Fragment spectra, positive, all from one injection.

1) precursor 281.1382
55.019 [3%]; 55.055 [7%] <C4H7+>; 57.034 [24%] <C3H5O+>; 61.029 [18%] <C2H5O2+>; 69.034 [53%] <C4H5O+>; 73.029 [4%]; 73.047 [7%]; 81.034 [8%] <C5H5O+>; 83.050 [21%] <C5H7O+>; 85.029 [20%] <C4H5O2+>; 87.044 [4%]; 91.039 [11%] <C3H7O3+>; 91.057 [6%]; 95.086 [3%]; 99.044 [5%] <C5H7O2+>; 107.086 [72%] <C8H11+>; 111.044 [11%] <C6H7O2+>; 119.086 [9%] <C9H11+>; 129.055 [9%] <C6H9O3+>; 135.081 [100%] <C9H11O+>; 147.065 [5%] <C6H11O4+>; 266.999 [19%]
The ion is C15H21O5+. Estimated probability 1.00. Observed at 10.9 min.
Structure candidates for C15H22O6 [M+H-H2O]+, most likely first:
- Cc1ccc(C2OC(CO)C(O)C(C(O)CO)O2)cc1C 0.27
- Cc1ccc(C2OCC(O)C(C(O)C(O)CO)O2)cc1C 0.09
- Cc1ccc(C2OCC(O)C(C(O)C(O)CO)O2)c(C)c1 0.07
- none of these 0.57

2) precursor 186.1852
55.935 [4%]; 57.071 [10%] <C4H9+>; 70.066 [3%] <C4H8N+>; 71.086 [4%] <C5H11+>; 72.938 [4%]; 74.061 [4%] <C3H8NO+>; 88.076 [11%] <C4H10NO+ (C7H14 lost)>; 90.948 [3%]; 102.091 [7%] <C5H12NO+ (C6H12 lost)>; 105.086 [2%]; 107.988 [2%]; 113.964 [5%]; 116.107 [11%] <C6H14NO+ (C5H10 lost)>; 117.061 [2%]; 130.123 [7%] <C7H16NO+ (C4H8 lost)>; 131.974 [4%]; 137.958 [2%]; 186.185 [100%] <C11H24NO+ (precursor)>
C11H24NO+; most likely C11H23NO as [M+H]+. No structure assigned. Estimated probability 0.96. Observed at 11.0 min.

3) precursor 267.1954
55.055 [14%] <C4H7+>; 57.071 [42%] <C4H9+>; 69.071 [23%] <C5H9+>; 73.029 [12%] <C3H5O2+>; 81.070 [15%] <C6H9+>; 83.086 [28%] <C6H11+>; 95.086 [16%] <C7H11+>; 97.102 [49%] <C7H13+>; 101.024 [100%] <C4H5O3+>; 111.117 [13%] <C8H15+>; 119.086 [36%] <C9H11+>; 123.117 [12%] <C9H15+>; 133.101 [36%] <C10H13+>; 137.096 [19%] <C9H13O+>; 147.117 [14%] <C11H15+>; 151.112 [33%] <C10H15O+>; 161.097 [18%]; 179.107 [51%] <C11H15O2+ (C5H12O lost)>; 193.122 [36%]; 197.117 [25%]; 221.191 [14%] <C15H25O+ (CH2O2 lost)>; 267.196 [55%] <C16H27O3+ (precursor)>
The ion is C16H27O3+. Estimated probability 1.00. Observed at 11.0 min.

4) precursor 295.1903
57.071 [100%] <C4H9+>; 83.086 [45%] <C6H11+>; 85.029 [53%] <C4H5O2+>; 97.102 [13%] <C7H13+>; 101.024 [55%] <C4H5O3+>; 119.086 [14%] <C9H11+>; 123.044 [16%] <C7H7O2+>; 133.065 [13%] <C9H9O+>; 133.101 [30%] <C10H13+>; 137.060 [44%] <C8H9O2+>; 139.112 [17%] <C9H15O+>; 147.117 [12%] <C11H15+>; 151.112 [12%] <C10H15O+>; 165.055 [38%] <C9H9O3+>; 175.112 [45%] <C12H15O+>; 179.107 [32%] <C11H15O2+>; 183.065 [15%] <C9H11O4+>; 193.122 [73%] <C12H17O2+>; 221.117 [63%] <C13H17O3+ (C4H10O lost)>; 239.127 [14%]; 249.185 [14%]; 267.196 [21%] <C16H27O3+ (CO lost)>
The ion is C17H27O4+. Estimated probability 1.00. Observed at 11.0 min.

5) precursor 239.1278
55.019 [3%]; 57.071 [20%] <C4H9+>; 69.071 [4%] <C5H9+>; 81.071 [2%]; 83.086 [10%] <C6H11+>; 95.049 [2%]; 95.086 [4%]; 109.065 [2%]; 109.101 [2%]; 111.044 [3%]; 125.060 [7%] <C7H9O2+>; 133.102 [5%] <C10H13+>; 135.080 [2%]; 137.060 [32%] <C8H9O2+>; 147.117 [2%]; 151.112 [6%] <C10H15O+ (C3H4O3 lost)>; 165.055 [19%] <C9H9O3+ (C4H10O lost)>; 165.128 [6%] <C11H17O+ (C2H2O3 lost)>; 175.112 [6%] <C12H15O+ (CH2O2 + H2O lost)>; 193.122 [100%] <C12H17O2+ (CH2O2 lost)>; 221.117 [88%] <C13H17O3+ (H2O lost)>; 239.128 [6%] <C13H19O4+ (precursor)>
C13H19O4+; most likely C13H18O4 as [M+H]+. No structure assigned. Estimated probability 0.97. Observed at 11.3 min.

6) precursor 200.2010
57.070 [9%] <C4H9+>; 71.086 [4%] <C5H11+>; 74.061 [4%] <C3H8NO+>; 74.097 [11%] <C4H12N+>; 75.100 [6%]; 83.086 [2%] <C6H11+>; 86.958 [1%]; 87.062 [1%]; 88.076 [15%] <C4H10NO+>; 100.076 [3%] <C5H10NO+>; 101.079 [2%]; 102.092 [8%] <C5H12NO+ (C7H14 lost)>; 116.107 [3%] <C6H14NO+ (C6H12 lost)>; 116.938 [1%]; 128.951 [2%]; 134.054 [1%]; 146.962 [2%]; 154.977 [2%]; 188.803 [1%]; 200.201 [100%] <C12H26NO+ (precursor)>
C12H26NO+; most likely C12H25NO as [M+H]+. No structure assigned. Class: Fatty Acyls. Estimated probability 0.96. Observed at 11.3 min.
Structure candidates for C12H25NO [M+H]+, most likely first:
- Dodecanamide, CCCCCCCCCCCC(N)=O 0.38
- N,N-Dimethyldecanamide, CCCCCCCCCC(=O)N(C)C 0.06
- none of these 0.56

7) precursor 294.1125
57.070 [3%]; 67.055 [5%] <C5H7+>; 69.071 [3%]; 71.086 [5%]; 79.055 [4%] <C6H7+>; 81.070 [5%] <C6H9+>; 93.070 [6%] <C7H9+>; 95.086 [4%]; 99.081 [4%]; 107.085 [5%] <C8H11+>; 109.101 [3%]; 122.061 [13%] <C7H8NO+>; 124.076 [22%] <C7H10NO+>; 125.096 [4%]; 133.101 [3%]; 135.117 [4%]; 145.065 [12%] <C10H9O+>; 171.044 [100%] <C11H7O2+>; 224.181 [3%]; 259.206 [3%]; 277.215 [5%]; 294.113 [46%] <C18H16NO3+ (precursor)>
C18H16NO3+; most likely C18H15NO3 as [M+H]+. No structure assigned. Estimated probability 0.99. Observed at 11.3 min.
Structure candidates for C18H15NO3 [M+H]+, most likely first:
- 3-hydroxy-N-(4-methoxyphenyl)naphthalene-2-carboxamide, COc1ccc(NC(=O)c2cc3ccccc3cc2O)cc1 0.46
- none of these 0.54

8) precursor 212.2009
55.055 [23%] <C4H7+>; 57.071 [24%] <C4H9+>; 69.070 [70%] <C5H9+>; 71.086 [21%] <C5H11+>; 81.070 [24%] <C6H9+>; 83.086 [54%] <C6H11+>; 86.061 [14%] <C4H8NO+>; 93.070 [16%] <C7H9+>; 95.086 [28%] <C7H11+>; 97.065 [23%] <C6H9O+>; 97.102 [71%] <C7H13+>; 100.076 [22%] <C5H10NO+>; 107.086 [18%] <C8H11+>; 109.102 [14%] <C8H13+>; 111.081 [21%] <C7H11O+>; 111.117 [19%] <C8H15+>; 114.092 [21%] <C6H12NO+ (C7H14 lost)>; 121.101 [32%]; 125.096 [14%] <C8H13O+ (C5H13N lost)>; 177.164 [49%] <C13H21+ (H2O + NH3 lost)>; 195.175 [33%] <C13H23O+ (NH3 lost)>; 212.201 [100%] <C13H26NO+ (precursor)>
The ion is C13H26NO+. Estimated probability 1.00. Observed at 11.3 min.

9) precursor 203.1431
69.070 [34%] <C5H9+>; 81.070 [12%] <C6H9+>; 93.070 [11%] <C7H9+>; 95.050 [29%] <C6H7O+>; 95.086 [15%] <C7H11+>; 97.065 [14%] <C6H9O+>; 105.070 [26%] <C8H9+ (C6H10O lost)>; 107.086 [16%] <C8H11+ (C6H8O lost)>; 119.086 [32%] <C9H11+ (C5H8O lost)>; 121.102 [11%] <C9H13+ (C5H6O lost)>; 131.086 [9%] <C10H11+ (C4H8O lost)>; 133.101 [22%] <C10H13+ (C4H6O lost)>; 143.085 [21%] <C11H11+ (C3H8O lost)>; 145.101 [23%] <C11H13+ (C3H6O lost)>; 147.080 [9%] <C10H11O+ (C4H8 lost)>; 157.101 [46%] <C12H13+ (C2H6O lost)>; 159.117 [43%] <C12H15+ (C2H4O lost)>; 161.096 [17%] <C11H13O+ (C3H6 lost)>; 170.109 [19%] <C13H14+•>; 175.148 [13%] <C13H19+ (CO lost)>; 185.132 [27%] <C14H17+ (H2O lost)>; 203.143 [100%] <C14H19O+ (precursor)>
The ion is C14H19O+. Estimated probability 1.00. Observed at 11.3 min.

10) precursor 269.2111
55.055 [14%] <C4H7+>; 57.071 [92%] <C4H9+>; 67.055 [35%] <C5H7+>; 69.070 [26%] <C5H9+>; 71.086 [62%] <C5H11+>; 79.055 [17%] <C6H7+>; 81.070 [41%] <C6H9+>; 83.086 [24%] <C6H11+>; 85.102 [72%] <C6H13+>; 93.070 [22%] <C7H9+>; 95.086 [100%] <C7H11+>; 107.086 [15%] <C8H11+>; 109.101 [34%] <C8H13+>; 111.044 [9%] <C6H7O2+>; 121.101 [25%] <C9H13+>; 123.117 [10%] <C9H15+>; 135.117 [10%] <C10H15+>; 151.147 [9%]; 169.159 [59%] <C11H21O+>; 209.190 [58%] <C14H25O+ (C2H4O2 lost)>; 219.278 [9%]; 269.212 [61%] <C16H29O3+ (precursor)>
The ion is C16H29O3+. Estimated probability 1.00. Observed at 11.3 min.

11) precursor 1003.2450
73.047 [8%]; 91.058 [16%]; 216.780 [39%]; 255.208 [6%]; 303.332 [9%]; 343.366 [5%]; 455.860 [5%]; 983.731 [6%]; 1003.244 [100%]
Unknown. Observed at 11.4 min.

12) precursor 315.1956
57.070 [2%]; 69.071 [1%]; 103.978 [1%]; 107.086 [2%]; 117.070 [2%]; 131.085 [4%] <C10H11+>; 140.144 [1%]; 145.065 [4%] <C10H9O+>; 147.081 [6%] <C10H11O+>; 157.065 [2%]; 171.080 [5%] <C12H11O+>; 173.096 [2%] <C12H13O+>; 187.112 [100%] <C13H15O+>; 199.112 [12%] <C14H15O+>; 209.133 [4%] <C16H17+>; 213.128 [8%] <C15H17O+>; 219.916 [5%]; 227.143 [7%]; 251.181 [1%] <C19H23+ (CH2O2 + H2O lost)>; 269.190 [6%] <C19H25O+ (CH2O2 lost)>; 315.196 [28%] <C20H27O3+ (precursor)>
C20H26O3, seen as [M+H]+. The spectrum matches 1,4a-dimethyl-9-oxo-7-propan-2-yl-3,4,10,10a-tetrahydro-2H-phenanthrene-1-carboxylic acid, CC(C)c1ccc2c(c1)C(=O)CC1C(C)(C(=O)O)CCCC21C (MSI level 2). Compound class: Lipids and lipid-like molecules > Prenol lipids. Observed at 11.5 min.

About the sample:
Acquired on: Q Exactive HF
Run type: medium control
Method: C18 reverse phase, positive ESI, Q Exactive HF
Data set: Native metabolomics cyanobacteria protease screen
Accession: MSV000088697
